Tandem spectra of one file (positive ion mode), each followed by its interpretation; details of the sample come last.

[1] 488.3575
strong (>30%): 488.3570 [C26H50NO7+ precursor]
medium (5-30%): 471.3287 [C26H47O7+ loss of NH3] 359.2050 [C18H31O7+] 88.1130 277.2161
weak (<5%): 102.1275 165.0893 89.0599 133.0883 233.1861
Interpretation: The ion is C26H50NO7+. Class: Benzene and substituted derivatives. Confidence 0.99. Elutes at 14.7 min.

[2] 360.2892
strong (>30%): 360.2889 [C23H38NO2+ precursor]
medium (5-30%): 163.0750 [C10H11O2+] 343.2614 [C23H35O2+ loss of NH3] 311.2384 [C22H31O+ loss of CH7NO] 119.0857 [C9H11+] 159.1157 [C12H15+] 117.0701 [C9H9+] 147.1152 173.1339 133.1006 [C10H13+]
Interpretation: The ion is C23H38NO2+. Confidence 0.97. Elutes at 3.8 min.

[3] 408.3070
strong (>30%): 408.3081 [C24H42NO4+ precursor] 149.0229 [C8H5O3+] 391.2824 [C24H39O4+ loss of NH3] 250.1776 221.1747 [C11H25O4+]
medium (5-30%): 266.1733 [C15H24NO3+] 406.2929 362.3029 [C23H40NO2+ loss of CH2O2] 167.0339 [C8H7O4+] 279.1577 [C16H23O4+]
Interpretation: The ion is C24H42NO4+. Class: Benzene and substituted derivatives. Confidence 0.99. Elutes at 2.9 min.

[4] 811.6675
strong (>30%): 184.0735 [C5H15NO4P+] 752.5264 628.5345
medium (5-30%): 606.5525 627.5300 751.5248 146.9813 793.6569 [C47H90N2O5P+ loss of H2O]
weak (<5%): 185.0769 809.0033
Interpretation: Lipid SM 42:3;O2 (C47H91N2O6P, [M+H]+); chains and positions are not fixed. Confidence 0.94. Elutes at 7.4 min.

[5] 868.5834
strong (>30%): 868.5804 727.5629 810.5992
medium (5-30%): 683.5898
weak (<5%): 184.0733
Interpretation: phosphatidylethanolamine; PE 46:10; C51H82NO8P; [M+H]+. Only the total of carbons and double bonds is known. Elutes at 6.9 min.

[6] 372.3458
strong (>30%): 372.3457 [C22H46NO3+ precursor] 283.2628 [C18H35O2+ loss of C4H11NO]
medium (5-30%): 355.1090
weak (<5%): 88.1129 [C5H14N+] 337.2681 245.2239
Interpretation: The ion is C22H46NO3+. Confidence 0.97. Elutes at 2.3 min.
Candidates for C22H46NO3 [M]+, with the chance of each: 2-hexadecanoyloxyethyl-(2-hydroxyethyl)-dimethylazanium, CCCCCCCCCCCCCCCC(=O)OCC[N+](C)(C)CCO 30%; none of these 70%

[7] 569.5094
strong (>30%): 551.5018 [C35H67O4+ loss of H2O] 313.2721 [C19H37O3+]
medium (5-30%): 551.5297 314.2873 552.3860
weak (<5%): 312.2713
Interpretation: Likely formula C35H68O5 ([M+H]+, ion C35H69O5+). Class: Glycerolipids. Confidence 0.97. Elutes at 7.9 min.

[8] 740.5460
strong (>30%): 350.3406 [C23H44NO+] 551.4980 681.4730 [C35H70O10P+ loss of C3H9N]
medium (5-30%): 625.5299 723.4868 625.4980 [C37H70O5P+] 88.1122 [C5H14N+] 349.2518 100.1114 [C6H14N+] 414.2634 [C18H41NO7P+]
Interpretation: Formula only (level 4): ion C38H79NO10P+; adduct uncertain. Elutes at 5.1 min.

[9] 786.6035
strong (>30%): 786.5974 [C44H85NO8P+ precursor]
medium (5-30%): 184.0731 [C5H15NO4P+]
weak (<5%): 645.4889 [C36H70O7P+] 743.4703 603.5273 601.5024 699.4971 [C39H72O8P+ loss of C5H13N] 623.4977 726.5211 207.9992 [C5H7NO6P+]
Interpretation: The ion is C44H85NO8P+. Class: Glycerophospholipids. Confidence 0.93. Elutes at 11.2 min.

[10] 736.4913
strong (>30%): 736.5011 595.4684
medium (5-30%): 678.5044 184.0717 [C9H12O4+•]
weak (<5%): 311.2598 [C19H35O3+]
Interpretation: Level 4: C41H71NO8P+. Elutes at 5.4 min.

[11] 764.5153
strong (>30%): 623.5027 [C41H67O4+] 764.5253 [C43H75NO8P+ precursor]
medium (5-30%): 706.5362 184.0728 [C5H15NO4P+]
weak (<5%): 337.2737
Interpretation: The ion is C43H75NO8P+. Class: Glycerophospholipids. Confidence 0.99. Elutes at 5.9 min.

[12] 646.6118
strong (>30%): 628.6012 [C42H78NO2+ loss of H2O] 262.2534 [C18H32N+]
medium (5-30%): 646.6101 [C42H80NO3+ precursor] 610.5898 [C42H76NO+ loss of 2 H2O] 280.2643 [C18H34NO+]
weak (<5%): 264.2692 [C18H34N+] 598.5880 250.2533
Interpretation: The ion is C42H80NO3+. Class: Sphingolipids. Confidence 0.99. Elutes at 8.1 min.

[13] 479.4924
strong (>30%): 88.1130 [C5H14N+] 479.4905 [C31H63N2O+ precursor]
medium (5-30%): 89.1161
Interpretation: The ion is C31H63N2O+. Class: Fatty Acyls. Confidence 0.94. Elutes at 5.2 min.

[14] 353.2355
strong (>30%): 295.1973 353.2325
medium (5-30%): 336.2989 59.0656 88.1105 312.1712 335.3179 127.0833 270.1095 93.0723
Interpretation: Unassigned. Elutes at 2.3 min.

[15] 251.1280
strong (>30%): 149.0227 [C8H5O3+]
medium (5-30%): 177.0546 [C10H9O3+ loss of C4H10O] 251.1308 121.0297 [C7H5O2+] 205.0862 [C12H13O3+ loss of C2H6O]
Interpretation: Likely formula C14H18O4 ([M+H]+, ion C14H19O4+). Class: Benzene and substituted derivatives. Confidence 0.97. Elutes at 0.8 min.
Candidates for C14H18O4 [M+H]+, with the chance of each: 2-O-butyl 1-O-ethyl benzene-1,2-dicarboxylate, CCCCOC(=O)c1ccccc1C(=O)OCC 29%; none of these 71%

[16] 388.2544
strong (>30%): 371.2280 [C16H35O9+ loss of NH3] 388.2546 [C16H38NO9+ precursor]
medium (5-30%): 133.0858 [C6H13O3+ (piece *CCOCCOCCO)] 89.0610 177.1111 [C8H17O4+ (piece *CCOCCOCCOCCO)]
weak (<5%): 327.2016 [C14H31O8+ (piece *OCCOCCOCCOCCOCCOCCOCCO)]
Interpretation: C16H34O9, seen as [M+NH4]+; assigned to Octaethylene glycol, OCCOCCOCCOCCOCCOCCOCCOCCO. Class: Organooxygen compounds. Confidence 0.91. Elutes at 0.3 min.
Candidates for C16H34O9 [M+NH4]+, with the chance of each: Octaethylene glycol, OCCOCCOCCOCCOCCOCCOCCOCCO 91%; none of these 9%

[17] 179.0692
strong (>30%): 161.0592 [C10H9O2+ loss of H2O] 133.0649 [C9H9O+ loss of CH2O2]
medium (5-30%): 179.0691 [C10H11O3+ precursor] 73.0347 118.0352 90.0480 118.0460
weak (<5%): 105.0363
Interpretation: The ion is C10H11O3+. Class: Cinnamic acids and derivatives. Possibly formed in the source. Confidence 1.00. Elutes at 2.2 min.

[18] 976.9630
strong (>30%): 976.9608 [C63H126NO5+ precursor] 647.6315 [C43H83O3+] 649.6472 [C43H85O3+] 619.5996 [C41H79O3+]
medium (5-30%): 661.6102 959.9363 [C63H123O5+ loss of NH3] 689.6409
weak (<5%): 591.5684 [C39H75O3+] 621.6167
Interpretation: Ion formula probably C63H126NO5+. Elutes at 12.4 min.

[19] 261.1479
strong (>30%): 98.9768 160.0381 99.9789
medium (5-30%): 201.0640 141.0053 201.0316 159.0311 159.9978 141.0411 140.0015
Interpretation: Unassigned. Elutes at 8.3 min.

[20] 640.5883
strong (>30%): 605.5469 [C39H73O4+ loss of H2O + NH3] 640.5811 [C39H78NO5+ precursor] 341.3028 [C21H41O3+] 339.2870 [C21H39O3+]
medium (5-30%): 367.3181 [C23H43O3+] 313.2711 623.5574 [C39H75O5+ loss of NH3]
Interpretation: Lipid: DG 36:1 (C39H74O5, [M+NH4]+). Elutes at 8.4 min.

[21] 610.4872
strong (>30%): 610.4899 [C32H68NO9+ precursor] 311.2938 [C20H39O2+]
medium (5-30%): 593.4634 [C32H65O9+ loss of NH3] 569.3834
weak (<5%): 355.0770 413.2668
Interpretation: Likely formula C32H64O9 ([M+NH4]+, ion C32H68NO9+). Class: Fatty Acyls. Confidence 0.97. Elutes at 3.7 min.
Candidates for C32H64O9 [M+NH4]+, with the chance of each: CCCCCCCCCCCCCCCCCC(=O)OCCOCCOCCOCCOCCOCCOCCO 45%; none of these 55%

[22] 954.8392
strong (>30%): 954.8454 [C61H112NO6+ precursor]
medium (5-30%): 872.7737 [C55H102NO6+ loss of C6H10] 653.5477 [C43H73O4+] 937.8218 [C61H109O6+ loss of NH3] 633.5814 [C41H77O4+] 607.5653 [C39H75O4+]
weak (<5%): 627.5367 [C41H71O4+] 681.5834 [C45H77O4+] 579.5355 [C37H71O4+] 655.5605 [C43H75O4+]
Interpretation: The ion is C61H112NO6+. Class: Glycerolipids. Confidence 0.99. Elutes at 10.8 min.

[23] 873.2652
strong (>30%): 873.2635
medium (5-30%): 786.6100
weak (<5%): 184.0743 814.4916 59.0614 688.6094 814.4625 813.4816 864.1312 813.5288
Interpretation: Not annotated. Elutes at 9.0 min.

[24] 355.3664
strong (>30%): 338.3419 [C22H44NO+ loss of NH3]
medium (5-30%): 321.3151 303.3045
weak (<5%): 355.3680 [C22H47N2O+ precursor] 135.1169
Interpretation: Ion formula probably C22H47N2O+. Confidence 0.81. Elutes at 4.5 min.

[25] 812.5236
strong (>30%): 812.5284 [C47H75NO8P+ precursor] 671.5016 627.5339 [C41H71O4+]
medium (5-30%): 341.3054 [C21H41O3+] 385.2740
Interpretation: phosphatidylethanolamine; PE 42:10; C47H74NO8P; [M+H]+. Elutes at 5.7 min.

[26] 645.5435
strong (>30%): 645.5422 [C41H73O5+ precursor]
medium (5-30%): 341.3045 [C21H41O3+] 287.2359 [C20H31O+] 627.5327 [C41H71O4+ loss of H2O] 269.2270 [C20H29+]
weak (<5%): 361.2744 [C23H37O3+] 203.1786 [C15H23+] 259.2404 [C19H31+] 189.1624 [C14H21+] 245.2263
Interpretation: The ion is C41H73O5+. Class: Glycerolipids. Confidence 0.99. Elutes at 8.1 min.

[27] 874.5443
strong (>30%): 597.4868
medium (5-30%): 874.5395 [C45H81NO13P+ precursor] 857.5148 [C45H78O13P+ loss of NH3] 313.2733 [C19H37O3+]
Interpretation: Likely formula C45H77O13P ([M+NH4]+, ion C45H81NO13P+). Class: Glycerophospholipids. Confidence 0.97. Elutes at 4.7 min.

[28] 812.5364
strong (>30%): 623.5019 627.5272
medium (5-30%): 795.5115 [C44H76O10P+ loss of NH3] 671.4951 697.5225 626.5259 [C37H73NO4P+]
Interpretation: Likely formula C44H75O10P ([M+NH4]+, ion C44H79NO10P+). Class: Glycerophospholipids. Confidence 0.97. Elutes at 5.2 min.

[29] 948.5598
strong (>30%): 671.5017
medium (5-30%): 931.5267 [C51H80O13P+ loss of NH3] 890.5503 [C49H81NO11P+ loss of C2H2O2]
weak (<5%): 669.3601 861.4479
Interpretation: Lipid: PI 42:10 (C51H79O13P, [M+NH4]+). Elutes at 4.6 min.

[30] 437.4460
strong (>30%): 100.1126 [C6H14N+] 437.4445 [C28H57N2O+ precursor] 392.2861
medium (5-30%): 149.0236 88.1130 [C5H14N+] 150.0285 83.0864 [C6H11+] 377.2905 167.0330
weak (<5%): 280.1645
Interpretation: Likely formula C28H56N2O ([M+H]+, ion C28H57N2O+). Confidence 0.95. Elutes at 4.4 min.

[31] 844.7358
strong (>30%): 844.7360 [C53H98NO6+ precursor]
medium (5-30%): 573.4851 [C37H65O4+] 547.4694 [C35H63O4+] 571.4681 [C37H63O4+] 549.4903 [C35H65O4+] 827.7016 599.5023 [C39H67O4+] 575.5026 [C37H67O4+] 545.4570 [C35H61O4+]
weak (<5%): 577.5193 [C37H69O4+]
Interpretation: The ion is C53H98NO6+. Class: Glycerolipids. Confidence 1.00. Elutes at 10.0 min.

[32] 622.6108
strong (>30%): 604.6019 [C40H78NO2+ loss of H2O] 264.2679 [C18H34N+]
medium (5-30%): 622.6151 [C40H80NO3+ precursor] 292.2985 [C20H38N+] 586.5946 [C40H76NO+ loss of 2 H2O] 282.2814
weak (<5%): 252.2650
Interpretation: Lipid: Cer 40:1;O2 (C40H79NO3, [M+H]+). Elutes at 8.3 min.

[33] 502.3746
strong (>30%): 502.3726 [C27H52NO7+ precursor] 485.3477 [C27H49O7+ loss of NH3]
medium (5-30%): 359.2064 [C18H31O7+] 291.2308
weak (<5%): 133.0850 165.0916 [C10H13O2+] 247.2056 [C17H27O+] 405.3604 121.0640 [C8H9O+] 89.0615
Interpretation: Likely formula C27H48O7 ([M+NH4]+, ion C27H52NO7+). Class: Benzene and substituted derivatives. Confidence 0.90. Elutes at 1.4 min.
Candidates for C27H48O7 [M+NH4]+, with the chance of each: CCCCCCC(C)(C)c1ccc(OCCOCCOCCOCCOCCOCCO)cc1 13%; CCCCCCCCCc1ccc(OCCOCCOCCOCCOCCOCCO)cc1 12%; none of these 75%

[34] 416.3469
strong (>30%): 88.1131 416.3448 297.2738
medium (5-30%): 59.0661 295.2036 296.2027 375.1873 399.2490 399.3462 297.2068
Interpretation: No confident match or formula. Elutes at 2.5 min.

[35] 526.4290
strong (>30%): 526.4290 [C27H60NO8+ precursor] 509.4026 [C27H57O8+ loss of NH3]
medium (5-30%): 327.2016 [C14H31O8+] 341.3068 133.0858
weak (<5%): 385.2708 508.2968 89.0595 177.1109 183.2095 [C13H27+]
Interpretation: Likely formula C27H56O8 ([M+NH4]+, ion C27H60NO8+). Class: Organooxygen compounds. Confidence 0.93. Elutes at 1.7 min.
Candidates for C27H56O8 [M+NH4]+, with the chance of each: CCCCCCCCCCCCCOCCOCCOCCOCCOCCOCCOCCO 38%; CC(C)CCCCCCCCCCOCCOCCOCCOCCOCCOCCOCCO 9%; none of these 53%

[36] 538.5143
strong (>30%): 520.5079 [C34H66NO2+ loss of H2O] 264.2678 [C18H34N+]
medium (5-30%): 282.2782 [C18H36NO+] 502.4946 [C34H64NO+ loss of 2 H2O]
weak (<5%): 252.2688 [C17H34N+] 490.5056 521.5307
Interpretation: C34H67NO3, seen as [M+H]+: Cer 18:1;O2/16:0. Compound class: ceramide. Elutes at 6.7 min.

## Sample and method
Species: Mus musculus
This injection: health: diabetic; genotype: db/db; enos background: +/+; material: retina
Title: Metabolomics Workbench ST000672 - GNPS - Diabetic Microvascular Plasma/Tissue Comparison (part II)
